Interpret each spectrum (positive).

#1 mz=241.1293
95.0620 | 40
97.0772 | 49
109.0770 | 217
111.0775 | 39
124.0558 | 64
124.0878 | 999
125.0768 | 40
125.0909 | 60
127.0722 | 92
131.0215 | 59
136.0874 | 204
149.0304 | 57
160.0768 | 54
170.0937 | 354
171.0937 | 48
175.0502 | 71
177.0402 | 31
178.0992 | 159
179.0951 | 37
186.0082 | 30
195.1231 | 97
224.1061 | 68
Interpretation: Ion C10H17N4O3+, likely [M+H]+ of C10H16N4O3; structure open. RT 19 s.
Structure candidates for C10H16N4O3 [M+H]+, most likely first: Balenine, Cn1cnc(CC(NC(=O)CCN)C(=O)O)c1 (10%); Anserine, Cn1cncc1CC(NC(=O)CCN)C(=O)O (10%); 2-(3-aminopropanoylamino)-3-(4H-imidazol-4-yl)butanoic acid, CC(C1C=NC=N1)C(NC(=O)CCN)C(=O)O (5%); none of these (75%)
Assigned peaks: 97.0772 C5H9N2+; 109.0770 C6H9N2+; 124.0878 C6H10N3+; 136.0874 C7H10N3+; 195.1231 C9H15N4O+ (CH2O2 lost)

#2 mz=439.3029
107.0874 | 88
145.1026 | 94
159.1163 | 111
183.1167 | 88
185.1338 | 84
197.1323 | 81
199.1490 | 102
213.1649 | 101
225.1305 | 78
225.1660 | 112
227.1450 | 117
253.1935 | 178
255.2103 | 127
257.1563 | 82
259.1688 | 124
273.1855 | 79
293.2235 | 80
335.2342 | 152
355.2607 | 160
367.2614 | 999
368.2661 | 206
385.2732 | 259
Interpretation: Ion C25H43O6+, likely [M+H]+ of C25H42O6; structure open. Likely class: Steroids and steroid derivatives. RT 301 s.
Structure candidates for C25H42O6 [M+H]+, most likely first: COC(=O)CCC(CO)C1CCC2C3C(O)CC4CC(O)CCC4(C)C3CC(O)C12C (in silico) (7%); COC(=O)CCC(C)C1CC(O)C2C3C(O)CC4CC(O)CCC4(C)C3CC(O)C12C (6%); COC(=O)C(O)CC(C)C1CC(O)C2C3C(O)CC4CC(O)CCC4(C)C3CCC12C (5%); none of these (82%)
Assigned peaks: 145.1026 C11H13+; 159.1163 C12H15+; 183.1167 C14H15+; 185.1338 C14H17+; 197.1323 C15H17+; 199.1490 C15H19+; 213.1649 C16H21+; 227.1450 C16H19O+; 367.2614 C25H35O2+ (H8O4 lost); 385.2732 C25H37O3+ (3 H2O lost)

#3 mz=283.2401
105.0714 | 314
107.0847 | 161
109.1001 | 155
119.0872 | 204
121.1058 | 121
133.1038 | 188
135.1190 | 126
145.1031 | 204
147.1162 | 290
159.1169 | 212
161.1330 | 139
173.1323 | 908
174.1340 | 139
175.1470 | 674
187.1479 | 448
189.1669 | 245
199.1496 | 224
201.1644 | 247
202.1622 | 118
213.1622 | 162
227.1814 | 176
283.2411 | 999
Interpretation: Composition C21H31+; not identified further. RT 332 s.
Structure candidates for C21H34O2 [M+H-2H2O]+, most likely first: C=CC1CCC2C3C(O)CC4CC(O)CCC4(C)C3CCC12C (15%); C=CC1CCC2C3CCC4CC(O)CCC4(C)C3CC(O)C12C (9%); none of these (76%)
Assigned peaks: 107.0847 C8H11+; 109.1001 C8H13+; 147.1162 C11H15+; 159.1169 C12H15+; 161.1330 C12H17+; 173.1323 C13H17+; 187.1479 C14H19+ (C7H12 lost); 199.1496 C15H19+ (C6H12 lost); 201.1644 C15H21+ (C6H10 lost); 227.1814 C17H23+ (C4H8 lost); 283.2411 precursor

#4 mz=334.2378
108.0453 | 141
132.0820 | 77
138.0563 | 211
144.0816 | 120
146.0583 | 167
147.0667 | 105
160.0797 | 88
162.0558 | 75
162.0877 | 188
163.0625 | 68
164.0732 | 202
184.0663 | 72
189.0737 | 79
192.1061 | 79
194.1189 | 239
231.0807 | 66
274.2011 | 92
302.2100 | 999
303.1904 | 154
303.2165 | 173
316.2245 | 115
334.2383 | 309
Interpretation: Composition C20H32NO3+; not identified further. RT 372 s.
Assigned peaks: 108.0453 C6H6NO+; 132.0820 C9H10N+; 138.0563 C7H8NO2+; 144.0816 C10H10N+; 162.0558 C9H8NO2+; 194.1189 C11H16NO2+; 302.2100 C19H28NO2+ (CH4O lost); 334.2383 precursor

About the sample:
Source given for the study: animalia
Acquired on: maXis
Preparation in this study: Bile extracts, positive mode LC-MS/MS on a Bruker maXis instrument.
Material: bile
Method: positive mode LC-MS/MS, maXis
Dataset: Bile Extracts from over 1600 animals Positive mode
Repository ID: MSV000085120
